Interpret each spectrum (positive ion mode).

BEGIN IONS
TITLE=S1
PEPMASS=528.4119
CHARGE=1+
89.0597 100 C4H9O2+
133.0862 64 C6H13O3+
177.1124 16 C8H17O4+
371.2271 15 C16H35O9+ (loss of C10H23N)
90.0630 6
134.0894 5
87.0442 4 C4H7O2+
327.2018 4
372.2302 3
283.1744 3
175.0966 3
71.0857 2
511.3793 2
124.1421 2
123.0806 2
511.3367 2
332.8987 2
105.0698 2
388.7888 2
107.0699 2
57.0703 2
327.2905 2
245.9568 2
166.1255 2
175.8937 2
377.7950 2
269.1243 2
132.9143 2
END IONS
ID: Likely formula C26H54O9 ([M+NH4]+, ion C26H58NO9+). Class: Organooxygen compounds. Eluted at 316 s.
Possible structures for C26H54O9 [M+NH4]+ (probability): CCCCCCCCCCOCCOCCOCCOCCOCCOCCOCCOCCO, p=12% | CCCCCCC(CCC)OCCOCCOCCOCCOCCOCCOCCOCCO, p=7% | CCCCCCCCC(C)OCCOCCOCCOCCOCCOCCOCCOCCO (in silico), p=4% | not listed, p=77%

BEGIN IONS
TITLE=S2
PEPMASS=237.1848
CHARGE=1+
57.0703 100 C4H9+ (loss of C11H16O2)
165.0911 40 C10H13O2+ (loss of C5H12)
181.1225 32 C11H17O2+ (loss of C4H8)
237.1848 24 C15H25O2+ precursor
83.0857 20 C6H11+ (loss of C9H14O2)
121.1013 18 C9H13+ (loss of C6H12O2)
123.0806 14 C8H11O+ (loss of C7H14O)
221.1537 14 C14H21O2+ (loss of CH4)
137.0964 13 C9H13O+ (loss of C6H12O)
95.0855 12 C7H11+ (loss of C8H14O2)
109.1013 12 C8H13+ (loss of C7H12O2)
125.0600 11 C7H9O2+ (loss of C8H16)
81.0700 11 C6H9+ (loss of C9H16O2)
151.0755 9 C9H11O2+ (loss of C6H14)
85.0647 9 C5H9O+ (loss of C10H16O)
135.1171 8 C10H15+ (loss of C5H10O2)
107.0856 8 C8H11+ (loss of C7H14O2)
71.0858 8 C5H11+ (loss of C10H14O2)
139.1120 8 C9H15O+ (loss of C6H10O)
69.0702 8 C5H9+ (loss of C10H16O2)
123.1170 7 C9H15+ (loss of C6H10O2)
133.1013 7 C10H13+ (loss of C5H12O2)
93.0698 7 C7H9+ (loss of C8H16O2)
57.0340 7 C3H5O+ (loss of C12H20O)
55.0547 7 C4H7+ (loss of C11H18O2)
219.1745 6 C15H23O+ (loss of H2O)
191.1799 6 C14H23+ (loss of CH2O2)
151.1119 6 C10H15O+ (loss of C5H10O)
END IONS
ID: The ion is C15H25O2+. Class: Prenol lipids. Eluted at 317 s.

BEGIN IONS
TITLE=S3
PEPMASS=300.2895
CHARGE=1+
282.2791 100 C18H36NO+ (loss of H2O)
83.0856 64 C6H11+
97.1012 63 C7H13+
69.0702 56 C5H9+
95.0855 54 C7H11+
57.0703 47 C4H9+
81.0700 44 C6H9+
109.1013 41 C8H13+ (loss of C10H25NO2)
135.1170 37 C10H15+ (loss of C8H23NO2)
247.2420 34 C18H31+ (loss of 2 H2O + NH3)
111.1170 29 C8H15+ (loss of C10H23NO2)
67.0545 26 C5H7+
265.2523 26 C18H33O+ (loss of H2O + NH3)
265.2167 26
121.1013 24 C9H13+ (loss of C9H25NO2)
71.0858 23 C5H11+
123.1169 23 C9H15+ (loss of C9H23NO2)
107.0856 22 C8H11+ (loss of C10H27NO2)
283.2824 20
114.0915 19 C6H12NO+ (loss of C12H26O)
125.0964 18 C8H13O+ (loss of C10H25NO)
149.1327 18 C11H17+ (loss of C7H21NO2)
163.1481 16 C12H19+ (loss of C6H19NO2)
97.0648 16 C6H9O+
111.0806 15 C7H11O+ (loss of C11H27NO)
85.1012 15 C6H13+
100.0756 14 C5H10NO+
55.0547 14 C4H7+
END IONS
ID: The ion is C18H38NO2+. Class: Fatty Acyls. Eluted at 323 s.

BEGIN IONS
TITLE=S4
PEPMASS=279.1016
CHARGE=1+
223.0753 100 C15H11O2+ (loss of C3H4O)
251.0702 59 C16H11O3+ (loss of C2H4)
167.0856 53 C13H11+ (loss of C5H4O3)
195.0809 51 C14H11O+ (loss of C4H4O2)
233.0597 18 C16H9O2+ (loss of C2H6O)
224.0787 18
179.0860 11 C14H11+ (loss of C4H4O3)
252.0734 11
196.0841 9
168.0889 7
205.0649 7 C15H9O+ (loss of C3H6O2)
177.0700 5 C14H9+ (loss of C4H6O3)
178.0782 5
57.0703 4
95.0856 4
80.9480 4
109.1013 4
81.0700 4
234.0626 3
145.0285 3
137.0965 3
180.0892 3
205.0762 3
71.0858 2
121.1014 2
69.0702 2
165.0698 2
85.1013 2
END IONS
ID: Likely formula C18H14O3 ([M+H]+, ion C18H15O3+). Eluted at 324 s.
Possible structures for C18H14O3 [M+H]+ (probability): 2-ethoxy-3-phenylnaphthalene-1,4-dione, CCOC1=C(c2ccccc2)C(=O)c2ccccc2C1=O, p=34% | 2-ethoxy-6-phenylnaphthalene-1,4-dione, CCOC1=CC(=O)c2cc(-c3ccccc3)ccc2C1=O, p=12% | 2-(4-ethoxyphenyl)naphthalene-1,4-dione, CCOc1ccc(C2=CC(=O)c3ccccc3C2=O)cc1, p=5% | 2-ethoxy-5-phenylnaphthalene-1,4-dione, CCOC1=CC(=O)c2c(cccc2-c2ccccc2)C1=O, p=3% | not listed, p=46%

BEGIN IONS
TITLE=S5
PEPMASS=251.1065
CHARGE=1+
205.0650 100 C15H9O+ (loss of C2H6O)
179.0857 97 C14H11+ (loss of C3H4O2)
235.1328 45
223.0752 31 C15H11O2+ (loss of C2H4)
57.0703 25
167.0853 22 C13H11+ (loss of C4H4O2)
195.0809 20 C14H11O+ (loss of C3H4O)
95.0855 18
109.1014 18
180.0890 17
81.0700 17 C6H9+ (loss of C11H6O2)
206.0687 14
193.1228 13
123.1169 12
69.0702 12 C5H9+ (loss of C12H6O2)
194.1261 11
135.1170 11
233.1901 10
178.0780 9
121.1013 9
193.1958 9
93.0700 8 C7H9+ (loss of C10H6O2)
151.1120 8
149.1329 8
57.0339 8 C3H5O+ (loss of C14H10O)
83.0856 8
85.0647 8 C5H9O+ (loss of C12H6O)
55.0547 8 C4H7+ (loss of C13H8O2)
END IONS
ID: Likely formula C17H14O2 ([M+H]+, ion C17H15O2+). Eluted at 326 s.

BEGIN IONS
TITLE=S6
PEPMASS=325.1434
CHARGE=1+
179.0857 100 C14H11+ (loss of C6H10O4)
207.1171 35 C16H15+ (loss of C4H6O4)
205.0650 21 C15H9O+ (loss of C5H12O3)
180.0891 17
223.0754 10 C15H11O2+ (loss of C5H10O2)
251.1066 8 C17H15O2+ (loss of C3H6O2)
208.1204 7
251.0702 6 C16H11O3+ (loss of C4H10O)
165.0700 6 C13H9+ (loss of C7H12O4)
233.0596 4
178.0779 4
195.0810 3
206.0685 3
167.0857 3
252.1098 2
224.0786 2
252.0739 2
69.0702 2
83.0857 2
233.0361 1
95.0855 1
95.0158 1
97.1013 1
153.0700 1
END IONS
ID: The ion is C20H21O4+. Eluted at 327 s.

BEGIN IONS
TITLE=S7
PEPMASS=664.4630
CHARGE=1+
89.0597 100 C4H9O2+
133.0862 58 C6H13O3+
57.0703 54 C4H9+
277.2162 24 C18H29O2+
87.0441 24 C4H7O2+
233.1900 23
121.0649 20 C8H9O+
147.0807 13 C10H11O+
165.0912 12 C10H13O2+
177.1124 10 C8H17O4+
149.0962 6 C10H13O+
278.2202 5
131.0708 4 C6H11O3+
90.0633 4
163.1122 4 C11H15O+
134.0898 4
234.1938 3
321.2433 3 C20H33O3+
259.2060 3
175.0970 3 C8H15O4+
209.1181 3 C12H17O3+
119.0495 3 C8H7O+
167.1068 2
148.0839 2
159.1170 2
93.0700 2 C7H9+
191.1073 2 C12H15O2+
119.0859 2 C9H11+
END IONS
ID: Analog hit: Nonoxynol-9 | CCCCCCCCCc1ccc(OCCOCCOCCOCCOCCOCCOCCOCCOCCO)cc1 | [M+NH4]+ | delta +30.0106 | +CH2O. (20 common, 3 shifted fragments) Likely C34H62O11, observed as [M+NH4]+. The scaffold is a hypothesis. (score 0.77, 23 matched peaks). Eluted at 328 s.

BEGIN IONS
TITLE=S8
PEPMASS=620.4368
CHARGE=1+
89.0597 100 C4H9O2+
133.0862 55 C6H13O3+
57.0703 49 C4H9+
277.2161 24 C18H29O2+
121.0649 24 C8H9O+
233.1899 22 C16H25O+
87.0441 20 C4H7O2+
165.0911 14 C10H13O2+
147.0806 13 C10H11O+
177.1123 10 C8H17O4+
149.0963 5 C10H13O+
321.2419 5 C20H33O3+
131.0706 5 C6H11O3+
234.1932 5
209.1178 5 C12H17O3+
90.0630 4
278.2199 4
134.0895 3
135.0807 3 C9H11O+
163.1117 3 C11H15O+
122.0682 3
191.1071 3 C12H15O2+
211.1330 2 C12H19O3+
58.0737 2
177.1275 2
259.2057 2 C18H27O+
91.0542 2 C7H7+
93.0698 2 C7H9+
END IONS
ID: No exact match. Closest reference: Nonoxynol-9, CCCCCCCCCc1ccc(OCCOCCOCCOCCOCCOCCOCCOCCOCCO)cc1 ([M+NH4]+ 634.4525), shifted by -14.0157 (-CH2). 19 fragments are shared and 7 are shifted. Ion C32H62NO10+, neutral C32H58O10. Probably one CH2 fewer (demethylated form or lower homolog); the site is not known. The formula is firmer than the structure. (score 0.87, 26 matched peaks). Eluted at 329 s.

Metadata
Instrument: Q Exactive
Run type: blank
Data set: Schizophrenia and aging study
